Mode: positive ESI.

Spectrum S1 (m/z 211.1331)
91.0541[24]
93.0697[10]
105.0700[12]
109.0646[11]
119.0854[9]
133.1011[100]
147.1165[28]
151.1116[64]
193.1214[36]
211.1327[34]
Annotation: Neutral formula C12H18O3 ([M+H]+); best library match Jasmonic acid, SMILES CCC=CCC1C(=O)CCC1CC(=O)O. Regioisomers cannot be ruled out by MS2. Observed at 2.5 min.
Peak assignments: 211.1327: precursor; 151.1116: C10H15O+ (piece *C1CCC(=O)C1CC=CCC); 147.1165: C11H15+ (loss of CH2O2 + H2O); 133.1011: C10H13+ (loss of C2H6O3); 119.0854: C9H11+ (loss of C3H8O3); 109.0646: C7H9O+; 105.0700: C8H9+; 93.0697: C7H9+; 91.0541: C7H7+

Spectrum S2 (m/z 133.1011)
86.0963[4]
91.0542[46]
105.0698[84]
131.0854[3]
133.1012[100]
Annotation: Ion formula C10H13+; adduct and structure open. Observed at 2.3 min.
Peak assignments: 133.1012: precursor; 105.0698: C8H9+ (loss of C2H4); 91.0542: C7H7+ (loss of C3H6)

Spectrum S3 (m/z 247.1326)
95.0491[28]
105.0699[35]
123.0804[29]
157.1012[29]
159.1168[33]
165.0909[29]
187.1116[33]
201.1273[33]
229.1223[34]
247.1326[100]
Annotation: Ion formula C15H19O3+; adduct and structure open. Observed at 2.4 min.
Peak assignments: 247.1326: precursor; 229.1223: C15H17O2+ (loss of H2O); 201.1273: C14H17O+ (loss of CH2O2); 187.1116: C13H15O+ (loss of C2H4O2); 165.0909: C10H13O2+ (loss of C5H6O); 159.1168: C12H15+ (loss of C3H4O3); 157.1012: C12H13+ (loss of C3H6O3); 123.0804: C8H11O+; 105.0699: C8H9+; 95.0491: C6H7O+

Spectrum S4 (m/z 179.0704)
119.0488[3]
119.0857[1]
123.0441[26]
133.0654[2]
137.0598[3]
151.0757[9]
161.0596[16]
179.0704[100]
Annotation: Ion C10H11O3+, likely [M+H]+ of C10H10O3; structure open. Observed at 2.2 min.
Peak assignments: 179.0704: precursor; 161.0596: C10H9O2+ (loss of H2O); 151.0757: C9H11O2+ (loss of CO); 137.0598: C8H9O2+ (loss of C2H2O); 133.0654: C9H9O+ (loss of CH2O2); 123.0441: C7H7O2+ (loss of C3H4O); 119.0488: C8H7O+ (loss of C2H4O2)
Candidates for C10H10O3 [M+H]+, with the chance of each: 0.18 5,6-dihydroxy-2-methyl-2,3-dihydroinden-1-one, CC1Cc2cc(O)c(O)cc2C1=O; 0.04 3-(3,4-dihydroxyphenyl)-2-methylprop-2-enal, CC(C=O)=Cc1ccc(O)c(O)c1; 0.03 6,7-dihydroxy-3,4-dihydro-2H-naphthalen-1-one, O=C1CCCc2cc(O)c(O)cc21; 0.75 none of these

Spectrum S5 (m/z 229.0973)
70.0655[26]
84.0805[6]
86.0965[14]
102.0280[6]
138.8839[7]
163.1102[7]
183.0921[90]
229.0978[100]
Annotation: Tentative composition C13H13N2O2+. Observed at 2.3 min.
Peak assignments: 229.0978: precursor; 183.0921: C12H11N2+ (loss of CH2O2); 70.0655: C4H8N+
Candidates for C13H12N2O2 [M+H]+, with the chance of each: 0.32 CC1=NC(C(=O)O)Cc2c1[nH]c1ccccc21; 0.68 none of these

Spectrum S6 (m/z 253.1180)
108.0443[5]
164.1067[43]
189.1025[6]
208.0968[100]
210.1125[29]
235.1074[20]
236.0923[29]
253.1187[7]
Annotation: Ion C12H17N2O4+, likely [M+H]+ of C12H16N2O4; structure open. Observed at 2.4 min.
Peak assignments: 253.1187: precursor; 236.0923: C12H14NO4+ (loss of NH3); 235.1074: C12H15N2O3+ (loss of H2O); 210.1125: C11H16NO3+ (loss of HNCO); 208.0968: C11H14NO3+ (loss of CH3NO); 189.1025: C11H13N2O+ (loss of CH2O2 + H2O); 164.1067: C10H14NO+ (loss of C2H3NO3); 108.0443: C6H6NO+

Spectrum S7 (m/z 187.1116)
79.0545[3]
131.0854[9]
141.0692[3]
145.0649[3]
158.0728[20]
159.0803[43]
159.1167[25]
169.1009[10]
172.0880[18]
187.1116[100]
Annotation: Ion formula C13H15O+; adduct and structure open. Observed at 2.5 min.
Peak assignments: 187.1116: precursor; 172.0880: C12H12O+•; 169.1009: C13H13+ (loss of H2O); 159.1167: C12H15+ (loss of CO); 159.0803: C11H11O+ (loss of C2H4); 158.0728: C11H10O+•; 145.0649: C10H9O+ (loss of C3H6); 141.0692: C11H9+ (loss of C2H6O); 131.0854: C10H11+ (loss of C3H4O); 79.0545: C6H7+

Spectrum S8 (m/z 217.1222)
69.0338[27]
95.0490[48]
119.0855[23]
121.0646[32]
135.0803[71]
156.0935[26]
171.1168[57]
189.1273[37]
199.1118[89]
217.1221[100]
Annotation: Ion formula C14H17O2+; adduct and structure open. Observed at 2.4 min.
Peak assignments: 217.1221: precursor; 199.1118: C14H15O+ (loss of H2O); 189.1273: C13H17O+ (loss of CO); 171.1168: C13H15+ (loss of CH2O2); 156.0935: C12H12+•; 135.0803: C9H11O+ (loss of C5H6O); 121.0646: C8H9O+ (loss of C6H8O); 119.0855: C9H11+ (loss of C5H6O2); 95.0490: C6H7O+; 69.0338: C4H5O+

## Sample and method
Organism: Mus musculus
Mass spectrometer: Q Exactive
Setting: normal light:dark cycle
Social defeat: SD
Strain: C57BL/6N
Material: feces
Latitude and longitude as deposited: 40.10 N, 107.25 W
Treatment: vehicle (borate-buffered saline)
Time: day 48
Method: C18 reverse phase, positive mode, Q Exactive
Study: ONR Primary - Stool
MassIVE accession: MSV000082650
